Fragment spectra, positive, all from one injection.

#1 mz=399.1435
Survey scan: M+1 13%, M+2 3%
56.0504 8 C3H6N+
78.0210 3
78.0271 3
78.0416 5
97.0289 26 C5H5O2+
102.0555 15 C4H8NO2+
121.8985 6
121.9217 7
121.9392 4
136.0619 47
250.0934 100
264.0894 4 C14H10N5O+ (loss of CH13NO4S)
298.0965 26
399.1443 20 precursor
Call: C15H22N6O5S, seen as [M+H]+. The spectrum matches S-adenosyl-L-methionine, C[S+](CCC(N)C(=O)[O-])CC1OC(n2cnc3c(N)ncnc32)C(O)C1O (MSI level 2). (Nucleosides, nucleotides, and analogues / 5-deoxyribonucleosides). It comes off at 12.3 min.

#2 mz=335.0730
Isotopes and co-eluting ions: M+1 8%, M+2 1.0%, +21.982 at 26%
81.0342 8 C5H5O+
85.0289 2
98.9847 100 H4O4P+
109.0287 12 C6H5O2+
116.9949 4
121.9130 3
127.0391 4
163.0603 6 C6H11O5+ (loss of C3H9O6P)
173.0209 31 C3H10O6P+ (loss of C6H10O5)
261.0368 31
335.0735 33 precursor
Call: Ion C9H20O11P+, likely [M+H]+ of C9H19O11P; structure open. Likely class: Glycerophospholipids. Confidence 1.00. It comes off at 13.2 min.
Chance of each structure for C9H19O11P [M+H]+: Glycerylphosphoinositol, O=P(O)(OCC(O)CO)OC1C(O)C(O)C(O)C(O)C1O 39%; O=P(O)(OCC(O)CO)OC1OC(CO)C(O)C(O)C1O 4%; O=P(O)(OC(CO)CO)OC1C(O)C(O)C(O)C(O)C1O (in silico) 3%; other 54%

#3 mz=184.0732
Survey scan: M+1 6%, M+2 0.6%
60.0816 9 C3H10N+ (loss of C2H5O4P)
71.0737 9
78.0171 3
78.0270 3
78.0384 3
78.0507 2
86.0971 41 C5H12N+ (loss of H3PO4)
98.9847 19 H4O4P+ (loss of C5H11N)
104.1074 2 C5H14NO+ (loss of HPO3)
121.8983 2
121.9173 4
121.9395 3
125.0000 28 C2H6O4P+ (loss of C3H9N)
184.0733 100 precursor
Call: The ion is C5H15NO4P+. Confidence 1.00. It comes off at 13.3 min.

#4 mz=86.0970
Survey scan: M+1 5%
69.0707 8 C5H9+ (loss of NH3)
78.0032 1
78.0141 1
78.0196 1
78.0309 1
78.0396 2
86.0971 100 precursor
Call: The ion is C5H12N+. Confidence 0.92. It comes off at 18.3 min.

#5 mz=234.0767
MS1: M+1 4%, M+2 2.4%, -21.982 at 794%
78.0154 14
78.0291 8
78.0394 11
78.0493 7
112.0735 21 C4H11NNaO+ (loss of C3H6O3S)
121.8733 4
121.8882 5
121.8988 7
121.9137 13
121.9342 8
121.9454 6
121.9641 4
144.9930 100 C3H6NaO3S+ (loss of C4H11NO)
234.0770 92 precursor
Call: The ion is C7H17NNaO4S+. Likely class: Organic sulfonic acids and derivatives. This ion alone may not settle the call. Confidence 0.96. It comes off at 19.7 min.

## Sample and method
Species: Mus musculus
Mass spectrometer: Thermo Q Exactive HF hybrid Orbitrap
Run details: treatment: DRP-104 (sirpiglenastat, DON pro-drug); material: cultured cells; chromatography: HILIC; SeQuant ZIC- pHILIC (150 x 2.1mm, 5um)
Title: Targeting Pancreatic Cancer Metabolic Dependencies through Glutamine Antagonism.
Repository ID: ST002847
